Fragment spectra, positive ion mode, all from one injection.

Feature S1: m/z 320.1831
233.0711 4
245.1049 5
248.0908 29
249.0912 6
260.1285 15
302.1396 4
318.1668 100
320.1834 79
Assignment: Not annotated. Retention time: 216 s.

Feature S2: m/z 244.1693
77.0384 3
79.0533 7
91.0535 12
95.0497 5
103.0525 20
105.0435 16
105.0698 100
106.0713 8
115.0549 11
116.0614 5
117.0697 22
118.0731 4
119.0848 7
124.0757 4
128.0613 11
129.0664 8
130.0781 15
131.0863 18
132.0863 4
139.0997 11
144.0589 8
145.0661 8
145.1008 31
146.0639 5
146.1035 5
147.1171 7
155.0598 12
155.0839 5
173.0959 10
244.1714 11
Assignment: Composition C16H22NO+; not identified further. Estimated probability 0.99. Retention time: 216 s.
Fragment ions: 244.1714 = C16H22NO+ (precursor) | 173.0959 = C12H13O+ (loss of C4H9N) | 147.1171 = C11H15+ (loss of C5H7NO) | 145.1008 = C11H13+ (loss of C5H9NO) | 131.0863 = C10H11+ | 130.0781 = C10H10+• | 128.0613 = C10H8+• | 119.0848 = C9H11+ | 117.0697 = C9H9+ | 115.0549 = C9H7+ | 105.0698 = C8H9+ | 95.0497 = C6H7O+ | 91.0535 = C7H7+ | 79.0533 = C6H7+

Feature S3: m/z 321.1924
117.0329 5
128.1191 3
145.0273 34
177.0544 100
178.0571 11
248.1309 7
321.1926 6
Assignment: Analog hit: Feruloyl agmatine | COc1cc(C=CC(=O)NCCCCN=C(N)N)ccc1O | [M+H]+ | delta +14.0157 | +CH2. (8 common, 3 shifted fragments) Ion C16H25N4O3+, neutral C16H24N4O3. Most simply one more CH2 (methylated form or homolog), position undetermined. The scaffold is a hypothesis. Retention time: 202 s.
Fragment ions: 321.1926 = C16H25N4O3+ (precursor) | 177.0544 = C10H9O3+ | 145.0273 = C9H5O2+ | 117.0329 = C8H5O+

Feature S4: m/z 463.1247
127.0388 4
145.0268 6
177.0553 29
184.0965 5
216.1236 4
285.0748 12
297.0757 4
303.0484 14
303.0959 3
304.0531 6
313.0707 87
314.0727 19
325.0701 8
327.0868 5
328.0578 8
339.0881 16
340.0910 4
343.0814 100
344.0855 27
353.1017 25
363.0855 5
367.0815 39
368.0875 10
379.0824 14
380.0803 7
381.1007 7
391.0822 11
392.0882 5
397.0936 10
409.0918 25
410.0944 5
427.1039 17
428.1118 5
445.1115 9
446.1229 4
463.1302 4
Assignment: Composition C22H23O11+; not identified further. Class: Flavonoids. Estimated probability 1.00. Retention time: 234 s.
Fragment ions: 445.1115 = C22H21O10+ (loss of H2O) | 427.1039 = C22H19O9+ (loss of 2 H2O) | 409.0918 = C22H17O8+ (loss of 3 H2O) | 391.0822 = C22H15O7+ (loss of H8O4) | 379.0824 = C21H15O7+ (loss of CH8O4) | 367.0815 = C20H15O7+ (loss of C2H8O4) | 363.0855 = C21H15O6+ | 353.1017 = C20H17O6+ | 343.0814 = C18H15O7+ | 327.0868 = C18H15O6+ | 325.0701 = C18H13O6+ | 313.0707 = C17H13O6+ | 303.0484 = C15H11O7+ | 285.0748 = C16H13O5+ | 177.0553 = C10H9O3+

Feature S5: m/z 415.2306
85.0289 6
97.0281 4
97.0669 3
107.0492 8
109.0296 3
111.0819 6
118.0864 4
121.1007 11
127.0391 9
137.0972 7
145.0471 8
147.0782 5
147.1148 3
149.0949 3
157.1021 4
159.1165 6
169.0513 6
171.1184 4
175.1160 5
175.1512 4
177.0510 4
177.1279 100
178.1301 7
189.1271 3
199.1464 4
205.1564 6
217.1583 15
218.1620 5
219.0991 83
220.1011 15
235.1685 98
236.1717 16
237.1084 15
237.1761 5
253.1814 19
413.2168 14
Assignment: Ion C21H35O8+, likely [M+H]+ of C21H34O8; structure open. Class: Prenol lipids. Estimated probability 0.95. Retention time: 223 s.
Fragment ions: 235.1685 = C15H23O2+ | 217.1583 = C15H21O+ | 177.1279 = C12H17O+ | 159.1165 = C12H15+ | 127.0391 = C6H7O3+ | 121.1007 = C9H13+ | 107.0492 = C7H7O+ | 97.0281 = C5H5O2+ | 85.0289 = C4H5O2+

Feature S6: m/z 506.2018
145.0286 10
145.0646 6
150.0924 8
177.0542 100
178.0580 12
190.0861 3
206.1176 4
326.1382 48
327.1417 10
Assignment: Ion C25H32NO10+, likely [M+H]+ of C25H31NO10; structure open. Class: Fatty Acyls. Estimated probability 0.99. Retention time: 208 s.
Fragment ions: 326.1382 = C19H20NO4+ | 206.1176 = C12H16NO2+ | 177.0542 = C10H9O3+ | 145.0646 = C10H9O+ | 145.0286 = C9H5O2+

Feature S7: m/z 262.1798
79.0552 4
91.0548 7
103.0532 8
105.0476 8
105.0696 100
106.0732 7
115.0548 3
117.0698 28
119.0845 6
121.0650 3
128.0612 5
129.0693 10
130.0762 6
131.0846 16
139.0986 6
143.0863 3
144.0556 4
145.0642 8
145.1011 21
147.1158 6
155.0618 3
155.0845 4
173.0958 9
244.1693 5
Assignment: Composition C16H24NO2+; not identified further. Estimated probability 0.99. Retention time: 216 s.
Fragment ions: 244.1693 = C16H22NO+ (loss of H2O) | 173.0958 = C12H13O+ (loss of C4H11NO) | 147.1158 = C11H15+ | 145.1011 = C11H13+ | 145.0642 = C10H9O+ | 131.0846 = C10H11+ | 129.0693 = C10H9+ | 119.0845 = C9H11+ | 117.0698 = C9H9+ | 105.0696 = C8H9+ | 103.0532 = C8H7+ | 91.0548 = C7H7+

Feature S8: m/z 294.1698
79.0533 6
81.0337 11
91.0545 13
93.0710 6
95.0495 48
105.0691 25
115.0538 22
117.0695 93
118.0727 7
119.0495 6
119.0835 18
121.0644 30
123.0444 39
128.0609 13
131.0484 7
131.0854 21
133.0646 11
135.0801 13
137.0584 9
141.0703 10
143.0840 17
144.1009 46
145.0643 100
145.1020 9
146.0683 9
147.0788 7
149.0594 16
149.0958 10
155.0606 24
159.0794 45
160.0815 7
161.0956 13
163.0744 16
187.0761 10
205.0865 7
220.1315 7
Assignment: Composition C16H24NO4+; not identified further. Estimated probability 0.99. Retention time: 232 s.
Fragment ions: 205.0865 = C12H13O3+ (loss of C4H11NO) | 163.0744 = C10H11O2+ | 161.0956 = C11H13O+ | 159.0794 = C11H11O+ | 149.0958 = C10H13O+ | 149.0594 = C9H9O2+ | 145.0643 = C10H9O+ | 144.1009 = C7H14NO2+ | 141.0703 = C11H9+ | 135.0801 = C9H11O+ | 133.0646 = C9H9O+ | 131.0854 = C10H11+ | 131.0484 = C9H7O+ | 128.0609 = C10H8+• | 123.0444 = C7H7O2+ | 121.0644 = C8H9O+ | 119.0495 = C8H7O+ | 117.0695 = C9H9+ | 115.0538 = C9H7+ | 105.0691 = C8H9+ | 95.0495 = C6H7O+ | 91.0545 = C7H7+ | 81.0337 = C5H5O+ | 79.0533 = C6H7+

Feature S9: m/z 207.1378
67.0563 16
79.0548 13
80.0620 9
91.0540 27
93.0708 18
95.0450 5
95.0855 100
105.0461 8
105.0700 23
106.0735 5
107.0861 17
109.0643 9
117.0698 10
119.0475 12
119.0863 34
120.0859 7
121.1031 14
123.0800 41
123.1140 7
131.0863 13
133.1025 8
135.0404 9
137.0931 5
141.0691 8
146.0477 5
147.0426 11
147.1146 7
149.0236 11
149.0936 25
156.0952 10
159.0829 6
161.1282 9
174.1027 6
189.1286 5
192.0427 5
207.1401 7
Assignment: Composition C13H19O2+; not identified further. Another ion of the same compound would help confirm this. Estimated probability 0.98. Retention time: 191 s.
Fragment ions: 207.1401 = C13H19O2+ (precursor) | 141.0691 = C11H9+ (loss of C2H10O2) | 131.0863 = C10H11+ (loss of C3H8O2) | 123.0800 = C8H11O+ (loss of C5H8O) | 119.0863 = C9H11+ (loss of C4H8O2) | 117.0698 = C9H9+ (loss of C4H10O2) | 109.0643 = C7H9O+ (loss of C6H10O) | 107.0861 = C8H11+ | 105.0700 = C8H9+ | 95.0855 = C7H11+ | 91.0540 = C7H7+ | 79.0548 = C6H7+

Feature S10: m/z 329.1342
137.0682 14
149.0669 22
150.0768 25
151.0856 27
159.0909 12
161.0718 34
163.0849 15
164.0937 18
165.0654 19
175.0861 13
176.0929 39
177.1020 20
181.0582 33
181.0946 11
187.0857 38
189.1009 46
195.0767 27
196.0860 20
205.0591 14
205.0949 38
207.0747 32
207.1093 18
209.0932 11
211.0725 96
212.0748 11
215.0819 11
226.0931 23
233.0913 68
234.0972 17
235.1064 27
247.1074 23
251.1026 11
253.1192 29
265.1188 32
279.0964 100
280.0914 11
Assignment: Ion C14H21N2O7+, likely [M+H]+ of C14H20N2O7; structure open. Estimated probability 0.91. Retention time: 160 s.
Possible structures for C14H20N2O7 [M+H]+ (probability): CC=C(NC1=C(OC)C(=NCC(=O)O)CC(O)(CO)C1)C(=O)O 21% | COC1=C(NC(C(=O)O)C(C)O)C=C(CO)CC1=NCC(=O)O (in silico) 7% | something else 72%
Fragment ions: 279.0964 = C13H15N2O5+ (loss of CH6O2) | 265.1188 = C13H17N2O4+ (loss of CH2O2 + H2O) | 251.1026 = C12H15N2O4+ (loss of C2H6O3) | 247.1074 = C13H15N2O3+ (loss of CH6O4) | 235.1064 = C12H15N2O3+ (loss of C2H6O4) | 233.0913 = C12H13N2O3+ (loss of C2H8O4) | 215.0819 = C12H11N2O2+ | 195.0767 = C9H11N2O3+ | 187.0857 = C11H11N2O+ | 177.1020 = C10H13N2O+ | 175.0861 = C10H11N2O+ | 165.0654 = C8H9N2O2+ | 164.0937 = C9H12N2O+• | 159.0909 = C10H11N2+ | 151.0856 = C8H11N2O+ | 150.0768 = C5H12NO4+

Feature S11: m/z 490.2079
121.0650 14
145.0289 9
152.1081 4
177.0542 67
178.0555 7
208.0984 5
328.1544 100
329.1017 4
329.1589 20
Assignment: Ion C25H32NO9+, likely [M+H]+ of C25H31NO9; structure open. Estimated probability 0.99. Retention time: 239 s.
Fragment ions: 328.1544 = C19H22NO4+ | 177.0542 = C10H9O3+ | 145.0289 = C9H5O2+ | 121.0650 = C8H9O+

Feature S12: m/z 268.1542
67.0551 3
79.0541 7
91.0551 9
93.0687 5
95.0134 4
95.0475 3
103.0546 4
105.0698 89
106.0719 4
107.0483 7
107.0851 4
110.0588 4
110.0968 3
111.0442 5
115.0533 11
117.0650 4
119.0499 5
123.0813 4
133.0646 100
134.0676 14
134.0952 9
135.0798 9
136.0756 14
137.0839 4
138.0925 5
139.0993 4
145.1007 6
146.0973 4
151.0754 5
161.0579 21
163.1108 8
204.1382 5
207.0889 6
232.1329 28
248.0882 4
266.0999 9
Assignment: Composition C14H22NO4+; not identified further. Estimated probability 0.91. Retention time: 235 s.
Fragment ions: 232.1329 = C14H18NO2+ (loss of 2 H2O) | 204.1382 = C13H18NO+ (loss of CH2O2 + H2O) | 163.1108 = C11H15O+ | 151.0754 = C9H11O2+ | 145.1007 = C11H13+ | 136.0756 = C8H10NO+ | 135.0798 = C9H11O+ | 133.0646 = C9H9O+ | 119.0499 = C8H7O+ | 115.0533 = C9H7+ | 111.0442 = C6H7O2+ | 107.0851 = C8H11+ | 107.0483 = C7H7O+ | 105.0698 = C8H9+ | 103.0546 = C8H7+ | 91.0551 = C7H7+ | 79.0541 = C6H7+

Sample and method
Source given for the study: food metagenome
Acquired on: maXis
Method: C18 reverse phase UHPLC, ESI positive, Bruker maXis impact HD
Food category: food_source_plant
Extract: ethanol-water (19:1)
Material: Other_vegetables_spices_mix_NFS
Setting: solid material, frozen
Data set: GFOP - Food - Beverage - Data set 1
Keywords: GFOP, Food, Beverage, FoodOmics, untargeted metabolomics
